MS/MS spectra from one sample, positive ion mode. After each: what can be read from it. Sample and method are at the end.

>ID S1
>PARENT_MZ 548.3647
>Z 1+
89.0604 = 1000 [C4H9O2+];
133.0862 = 746 [C6H13O3+];
99.0810 = 313;
531.3385 = 244 [C24H51O12+ (NH3 lost)];
87.0448 = 173 [C4H7O2+];
177.1125 = 173 [C8H17O4+];
143.1070 = 134;
81.0706 = 112;
187.1332 = 101;
231.1595 = 49;
283.1752 = 45;
195.1230 = 41
ID: Level 3: related to the [M+NH4]+ ion of undecaethylene glycol, OCCOCCOCCOCCOCCOCCOCCOCCOCCOCCOCCO, with +C2H4 (+28.0313 Da). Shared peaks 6, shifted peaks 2. So [M+NH4]+ of C24H50O12. Treat the relationship as a lead only. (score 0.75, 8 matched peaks). Observed at 3.5 min.

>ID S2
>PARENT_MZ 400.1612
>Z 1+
365.1229 = 1000 [C18H21O8+ (H2O + NH3 lost)];
347.1498 = 930;
365.1609 = 899;
319.1549 = 655;
319.1179 = 565 [C17H19O6+ (CH7NO3 lost)];
347.1127 = 552 [C18H19O7+ (2 H2O + NH3 lost)];
337.1286 = 506 [C17H21O7+ (CH5NO2 lost)];
305.1029 = 476 [C16H17O6+ (C2H9NO3 lost)];
383.1299 = 456;
273.1128 = 453 [C16H17O4+ (C2H9NO5 lost)];
287.0966 = 448;
287.1280 = 437 [C17H19O4+ (CH7NO5 lost)];
301.1435 = 434;
305.1393 = 424 [C17H21O5+ (CH5NO4 lost)];
277.1075 = 424 [C15H17O5+ (C3H9NO4 lost)];
383.1778 = 409;
329.1391 = 402;
333.0973 = 401 [C17H17O7+ (CH9NO2 lost)]
ID: C18H26NO9+; most likely C18H22O9 as [M+NH4]+. No structure assigned. Confidence 0.97. Observed at 3.5 min.

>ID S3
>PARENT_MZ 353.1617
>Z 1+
353.1599 = 1000 [C18H25O7+ (precursor)];
317.1392 = 646 [C18H21O5+ (2 H2O lost)];
335.1501 = 634 [C18H23O6+ (H2O lost)];
275.1285 = 590 [C16H19O4+ (C2H6O3 lost)];
289.1439 = 533 [C17H21O4+ (CH2O2 + H2O lost)];
229.1220 = 528 [C15H17O2+ (C3H8O5 lost)];
173.0965 = 516 [C12H13O+ (C6H12O6 lost)];
247.0964 = 515 [C14H15O4+ (C4H10O3 lost)];
215.1072 = 508 [C14H15O2+ (C4H10O5 lost)];
275.0919 = 500 [C15H15O5+ (C3H10O2 lost)];
335.1122 = 476;
257.1167 = 468 [C16H17O3+ (C2H8O4 lost)];
201.0915 = 460 [C13H13O2+ (C5H12O5 lost)];
187.1120 = 447 [C13H15O+ (C5H10O6 lost)];
243.1024 = 405 [C15H15O3+ (C3H10O4 lost)];
187.0761 = 394 [C12H11O2+ (C6H14O5 lost)];
233.0795 = 392;
205.0852 = 392
ID: C18H25O7+; most likely C18H24O7 as [M+H]+. No structure assigned. Confidence 0.90. Observed at 3.6 min.

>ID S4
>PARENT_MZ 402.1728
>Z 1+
367.1392 = 1000 [C18H23O8+ (H2O + NH3 lost)];
307.1180 = 522 [C16H19O6+ (C2H9NO3 lost)];
321.1339 = 514 [C17H21O6+ (CH7NO3 lost)];
349.1281 = 448 [C18H21O7+ (2 H2O + NH3 lost)];
335.1129 = 430 [C17H19O7+ (CH9NO2 lost)];
339.1445 = 406 [C17H23O7+ (CH5NO2 lost)];
289.1079 = 403 [C16H17O5+ (C2H11NO4 lost)];
229.1551 = 403;
261.1127 = 369 [C15H17O4+ (C3H11NO5 lost)];
349.1653 = 362;
247.0970 = 311;
353.1252 = 304 [C17H21O8+ (CH7NO lost)];
385.1525 = 301 [C18H25O9+ (NH3 lost)];
275.1280 = 289 [C16H19O4+ (C2H9NO5 lost)];
219.1017 = 287 [C13H15O3+ (C5H13NO6 lost)];
201.0910 = 287 [C13H13O2+];
205.0854 = 270;
191.0700 = 268 [C11H11O3+]
ID: C18H28NO9+; most likely C18H24O9 as [M+NH4]+. No structure assigned. Confidence 0.96. Observed at 3.6 min.

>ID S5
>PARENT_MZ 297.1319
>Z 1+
219.1016 = 1000 [C13H15O3+ (C2H6O3 lost)];
279.1235 = 854 [C15H19O5+ (H2O lost)];
191.1070 = 778 [C12H15O2+ (C3H6O4 lost)];
297.1339 = 644 [C15H21O6+ (precursor)];
233.1174 = 642 [C14H17O3+ (CH2O2 + H2O lost)];
173.0965 = 595 [C12H13O+ (C3H8O5 lost)];
205.0859 = 589 [C12H13O3+ (C3H8O3 lost)];
177.0914 = 588 [C11H13O2+ (C4H8O4 lost)];
247.0962 = 574 [C14H15O4+ (CH6O2 lost)];
237.1116 = 523 [C13H17O4+ (C2H4O2 lost)];
251.1275 = 495 [C14H19O4+ (CH2O2 lost)];
265.1066 = 442 [C14H17O5+ (CH4O lost)];
219.0667 = 436 [C12H11O4+ (C3H10O2 lost)];
149.0964 = 431 [C10H13O+ (C5H8O5 lost)];
261.1129 = 430 [C15H17O4+ (2 H2O lost)];
177.0546 = 414 [C10H9O3+ (C5H12O3 lost)];
135.0807 = 410 [C9H11O+ (C6H10O5 lost)];
191.0704 = 405 [C11H11O3+ (C4H10O3 lost)]
ID: C15H21O6+; most likely C15H20O6 as [M+H]+. No structure assigned. Confidence 0.91. Observed at 3.6 min.

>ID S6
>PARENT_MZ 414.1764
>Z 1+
379.1393 = 1000 [C19H23O8+ (H2O + NH3 lost)];
361.1284 = 542 [C19H21O7+ (2 H2O + NH3 lost)];
361.1661 = 505;
333.1339 = 488 [C18H21O6+ (CH7NO3 lost)];
351.1445 = 414 [C18H23O7+ (CH5NO2 lost)];
397.1510 = 394 [C19H25O9+ (NH3 lost)];
273.1127 = 393 [C16H17O4+ (C3H11NO5 lost)];
319.1185 = 387 [C17H19O6+ (C2H9NO3 lost)];
347.1136 = 371 [C18H19O7+ (CH9NO2 lost)];
291.1237 = 369 [C16H19O5+ (C3H9NO4 lost)];
379.1777 = 363;
287.1291 = 341 [C17H19O4+ (C2H9NO5 lost)];
333.1708 = 327;
315.1597 = 323;
301.1083 = 319 [C17H17O5+ (C2H11NO4 lost)];
301.1437 = 305 [C18H21O4+ (CH7NO5 lost)];
315.1234 = 283 [C18H19O5+ (CH9NO4 lost)];
117.0552 = 282 [C5H9O3+]
ID: C19H28NO9+; most likely C19H24O9 as [M+NH4]+. No structure assigned. Confidence 0.96. Observed at 3.6 min.

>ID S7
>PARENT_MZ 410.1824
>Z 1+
375.1443 = 1000 [C20H23O7+ (H2O + NH3 lost)];
393.1548 = 694 [C20H25O8+ (NH3 lost)];
329.1391 = 565 [C19H21O5+ (CH7NO3 lost)];
375.1825 = 498;
347.1499 = 462 [C19H23O6+ (CH5NO2 lost)];
315.1234 = 434 [C18H19O5+ (C2H9NO3 lost)];
357.1319 = 400;
269.1175 = 344 [C17H17O3+ (C3H11NO5 lost)];
357.1734 = 304;
343.1189 = 285 [C19H19O6+ (CH9NO2 lost)];
297.1130 = 284 [C18H17O4+ (C2H11NO4 lost)];
329.1757 = 281;
375.1064 = 238;
287.1284 = 237 [C17H19O4+ (C3H9NO4 lost)];
311.1650 = 235;
283.1338 = 231 [C18H19O3+ (C2H9NO5 lost)];
227.1078 = 231 [C15H15O2+ (C5H13NO6 lost)];
301.1428 = 227 [C18H21O4+ (C2H7NO4 lost)]
ID: C20H28NO8+; most likely C20H24O8 as [M+NH4]+. No structure assigned. Confidence 0.96. Observed at 3.7 min.

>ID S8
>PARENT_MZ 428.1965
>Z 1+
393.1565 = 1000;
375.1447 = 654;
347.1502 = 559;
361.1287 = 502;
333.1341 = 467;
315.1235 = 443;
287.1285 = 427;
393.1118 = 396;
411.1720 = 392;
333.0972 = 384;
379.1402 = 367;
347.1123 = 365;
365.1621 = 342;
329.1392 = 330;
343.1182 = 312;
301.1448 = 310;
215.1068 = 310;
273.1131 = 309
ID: No confident match or formula. Observed at 3.7 min.

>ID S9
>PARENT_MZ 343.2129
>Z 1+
179.1069 = 1000 [C11H15O2+ (C7H16O4 lost)];
221.1539 = 987 [C14H21O2+ (C4H10O4 lost)];
205.1227 = 985;
251.1279 = 937;
149.0964 = 805 [C10H13O+ (C8H18O5 lost)];
217.1590 = 801 [C15H21O+ (C3H10O5 lost)];
107.0861 = 672 [C8H11+];
233.1173 = 664;
139.0757 = 648 [C8H11O2+];
159.1171 = 639 [C12H15+ (C6H16O6 lost)];
263.1645 = 621 [C16H23O3+ (C2H8O3 lost)];
245.1540 = 619 [C16H21O2+ (C2H10O4 lost)];
289.1802 = 608 [C18H25O3+ (3 H2O lost)];
165.0912 = 594 [C10H13O2+ (C8H18O4 lost)];
307.1912 = 572 [C18H27O4+ (2 H2O lost)];
261.1852 = 553 [C17H25O2+ (CH6O4 lost)];
187.1120 = 511 [C13H15O+ (C5H16O5 lost)];
249.1488 = 493 [C15H21O3+ (C3H10O3 lost)]
ID: C18H31O6+; most likely C18H30O6 as [M+H]+. No structure assigned. Confidence 0.91. Observed at 3.7 min.

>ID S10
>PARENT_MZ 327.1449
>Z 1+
249.1121 = 1000 [C14H17O4+ (C2H6O3 lost)];
135.0807 = 798 [C9H11O+ (C7H12O6 lost)];
231.1019 = 779 [C14H15O3+ (C2H8O4 lost)];
189.0913 = 699 [C12H13O2+ (C4H10O5 lost)];
203.1070 = 646 [C13H15O2+ (C3H8O5 lost)];
277.1086 = 636 [C15H17O5+ (CH6O2 lost)];
133.1016 = 521 [C10H13+ (C6H10O7 lost)];
217.0863 = 504 [C13H13O3+ (C3H10O4 lost)];
295.1195 = 498 [C15H19O6+ (CH4O lost)];
163.0755 = 494 [C10H11O2+ (C6H12O5 lost)];
137.0600 = 475 [C8H9O2+ (C8H14O5 lost)];
107.0860 = 465 [C8H11+];
161.0963 = 462 [C11H13O+ (C5H10O6 lost)];
309.1347 = 448 [C16H21O6+ (H2O lost)];
175.0759 = 419 [C11H11O2+ (C5H12O5 lost)];
249.0761 = 419 [C13H13O5+ (C3H10O2 lost)];
221.1169 = 415 [C13H17O3+ (C3H6O4 lost)];
235.0960 = 412 [C13H15O4+ (C3H8O3 lost)]
ID: C16H23O7+; most likely C16H22O7 as [M+H]+. No structure assigned. Confidence 0.94. Observed at 3.7 min.

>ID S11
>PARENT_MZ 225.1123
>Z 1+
151.0756 = 1000 [C9H11O2+ (C3H6O2 lost)];
225.1116 = 977 [C12H17O4+ (precursor)];
165.0912 = 916 [C10H13O2+ (C2H4O2 lost)];
207.1381 = 585;
193.0862 = 549 [C11H13O3+ (CH4O lost)];
165.0550 = 476 [C9H9O3+ (C3H8O lost)];
207.1018 = 431 [C12H15O3+ (H2O lost)];
119.0861 = 399 [C9H11+ (C3H6O4 lost)];
167.0704 = 384 [C9H11O3+ (C3H6O lost)];
179.1068 = 374 [C11H15O2+ (CH2O2 lost)];
123.0809 = 349 [C8H11O+ (C4H6O3 lost)];
137.0962 = 298 [C9H13O+ (C3H4O3 lost)];
149.0963 = 280 [C10H13O+ (C2H4O3 lost)];
147.0808 = 267 [C10H11O+ (C2H6O3 lost)];
137.0601 = 256 [C8H9O2+ (C4H8O2 lost)];
109.0653 = 234 [C7H9O+ (C5H8O3 lost)];
107.0861 = 227 [C8H11+ (C4H6O4 lost)];
105.0703 = 212 [C8H9+ (C4H8O4 lost)]
ID: Composition C12H17O4+; not identified further. Confidence 1.00. Observed at 3.7 min.

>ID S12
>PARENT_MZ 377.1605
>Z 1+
377.1599 = 1000 [C20H25O7+ (precursor)];
359.1491 = 472 [C20H23O6+ (H2O lost)];
313.1442 = 269 [C19H21O4+ (CH2O2 + H2O lost)];
299.1289 = 215 [C18H19O4+ (C2H6O3 lost)];
271.1336 = 213 [C17H19O3+ (C3H6O4 lost)];
257.1172 = 187 [C16H17O3+ (C4H8O4 lost)];
317.1424 = 179;
341.1393 = 175 [C20H21O5+ (2 H2O lost)];
211.1128 = 171 [C15H15O+ (C5H10O6 lost)];
99.0444 = 163 [C5H7O2+];
345.1428 = 162;
331.1559 = 161 [C19H23O5+ (CH2O2 lost)];
281.1174 = 160 [C18H17O3+ (C2H8O4 lost)];
299.0928 = 159 [C17H15O5+ (C3H10O2 lost)];
359.1878 = 155;
163.0760 = 148 [C10H11O2+];
229.1227 = 143 [C15H17O2+ (C5H8O5 lost)];
359.1128 = 142
ID: Composition C20H25O7+; not identified further. Confidence 1.00. Observed at 3.8 min.

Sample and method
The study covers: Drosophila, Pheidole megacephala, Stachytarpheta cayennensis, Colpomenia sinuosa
Acquired on: Q Exactive
Latitude and longitude as deposited: 21.63 N, 158.04 W
Material: seawater dissolved organic matter
Method: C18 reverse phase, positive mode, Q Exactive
Extract: methanol (100%)
Data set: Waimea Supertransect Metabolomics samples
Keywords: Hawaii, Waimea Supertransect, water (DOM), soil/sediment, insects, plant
